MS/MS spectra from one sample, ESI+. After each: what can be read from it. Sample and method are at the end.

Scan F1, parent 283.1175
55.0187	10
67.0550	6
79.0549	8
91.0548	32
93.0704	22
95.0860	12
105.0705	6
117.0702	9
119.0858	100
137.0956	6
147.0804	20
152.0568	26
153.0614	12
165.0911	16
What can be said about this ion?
Ion formula C14H19O6+; adduct and structure open. Energy setting: 27.5.
Peak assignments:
55.0187 C3H3O+
67.0550 C5H7+
79.0549 C6H7+
91.0548 C7H7+
93.0704 C7H9+
95.0860 C7H11+
105.0705 C8H9+
117.0702 C9H9+
119.0858 C9H11+
137.0956 C9H13O+
147.0804 C10H11O+
165.0911 C10H13O2+

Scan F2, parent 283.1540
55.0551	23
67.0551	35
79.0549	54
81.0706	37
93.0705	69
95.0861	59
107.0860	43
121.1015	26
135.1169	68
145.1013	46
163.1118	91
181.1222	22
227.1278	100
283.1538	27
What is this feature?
C15H23O5+; most likely C15H22O5 as [M+H]+. No structure assigned. Energy setting: 27.5.
Peak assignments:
55.0551 C4H7+
67.0551 C5H7+
79.0549 C6H7+
81.0706 C6H9+
93.0705 C7H9+
95.0861 C7H11+
107.0860 C8H11+
121.1015 C9H13+
135.1169 C10H15+
145.1013 C11H13+
163.1118 C11H15O+
181.1222 C11H17O2+
227.1278 C12H19O4+ loss of C3H4O
283.1538 precursor

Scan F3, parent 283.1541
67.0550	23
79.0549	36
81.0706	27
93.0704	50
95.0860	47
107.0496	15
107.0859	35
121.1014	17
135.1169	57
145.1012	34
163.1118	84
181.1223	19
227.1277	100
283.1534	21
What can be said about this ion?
C15H23O5+; most likely C15H22O5 as [M+H]+. No structure assigned. Energy setting: 27.5.
Peak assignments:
67.0550 C5H7+
79.0549 C6H7+
81.0706 C6H9+
93.0704 C7H9+
95.0860 C7H11+
107.0496 C7H7O+
107.0859 C8H11+
121.1014 C9H13+
135.1169 C10H15+
145.1012 C11H13+
163.1118 C11H15O+
181.1223 C11H17O2+
227.1277 C12H19O4+ loss of C3H4O
283.1534 precursor

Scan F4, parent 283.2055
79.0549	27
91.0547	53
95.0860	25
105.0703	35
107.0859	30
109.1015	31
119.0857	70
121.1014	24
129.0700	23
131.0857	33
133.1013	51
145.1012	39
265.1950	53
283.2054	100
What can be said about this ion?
Ion formula C20H27O+; adduct and structure open. Energy setting: 27.5.
Peak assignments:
79.0549 C6H7+
91.0547 C7H7+
95.0860 C7H11+
105.0703 C8H9+
107.0859 C8H11+
109.1015 C8H13+
119.0857 C9H11+
121.1014 C9H13+
129.0700 C10H9+
131.0857 C10H11+
133.1013 C10H13+
145.1012 C11H13+
265.1950 C20H25+ loss of H2O
283.2054 precursor

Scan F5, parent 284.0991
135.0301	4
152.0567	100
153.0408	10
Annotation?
C10H14N5O5+; most likely C10H13N5O5 as [M+H]+. No structure assigned. Likely class: Purine nucleosides. Energy setting: 27.5.
Peak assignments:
135.0301 C5H3N4O+
152.0567 C5H6N5O+
153.0408 C5H5N4O2+
Possible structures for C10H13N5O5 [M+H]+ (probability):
Guanosine, Nc1nc2c(ncn2C2OC(CO)C(O)C2O)c(=O)[nH]1, p=0.43
something else, p=0.57

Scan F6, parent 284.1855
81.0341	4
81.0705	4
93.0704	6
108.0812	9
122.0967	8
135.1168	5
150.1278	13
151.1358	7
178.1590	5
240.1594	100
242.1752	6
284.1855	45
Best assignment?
Ion formula C15H26NO4+; adduct and structure open. Energy setting: 27.5.
Peak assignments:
81.0341 C5H5O+
81.0705 C6H9+
93.0704 C7H9+
108.0812 C7H10N+
122.0967 C8H12N+
135.1168 C10H15+
150.1278 C10H16N+
178.1590 C12H20N+
240.1594 C13H22NO3+ loss of C2H4O
242.1752 C13H24NO3+ loss of C2H2O
284.1855 precursor

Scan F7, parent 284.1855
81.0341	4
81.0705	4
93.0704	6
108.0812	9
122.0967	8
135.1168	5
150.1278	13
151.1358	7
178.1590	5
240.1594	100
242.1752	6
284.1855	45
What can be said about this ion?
Ion formula C15H26NO4+; adduct and structure open. Energy setting: 27.5.
Peak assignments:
81.0341 C5H5O+
81.0705 C6H9+
93.0704 C7H9+
108.0812 C7H10N+
122.0967 C8H12N+
135.1168 C10H15+
150.1278 C10H16N+
178.1590 C12H20N+
240.1594 C13H22NO3+ loss of C2H4O
242.1752 C13H24NO3+ loss of C2H2O
284.1855 precursor

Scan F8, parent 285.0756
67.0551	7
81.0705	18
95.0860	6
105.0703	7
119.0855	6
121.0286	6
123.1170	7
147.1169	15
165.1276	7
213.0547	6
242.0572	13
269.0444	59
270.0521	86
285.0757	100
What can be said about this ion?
C16H13O5+; most likely C16H12O5 as [M+H]+. No structure assigned. Energy setting: 27.5.
Peak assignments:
67.0551 C5H7+
105.0703 C8H9+
121.0286 C7H5O2+
213.0547 C13H9O3+ loss of C3H4O2
242.0572 C14H10O4+•
269.0444 C15H9O5+ loss of CH4
270.0521 C15H10O5+•
285.0757 precursor

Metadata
Source given for the study: Albizia julibrissin
Instrument: Q Exactive
Dataset: Reference metabolome of Albizia julibrissin, several tissues, redundant spectra removed
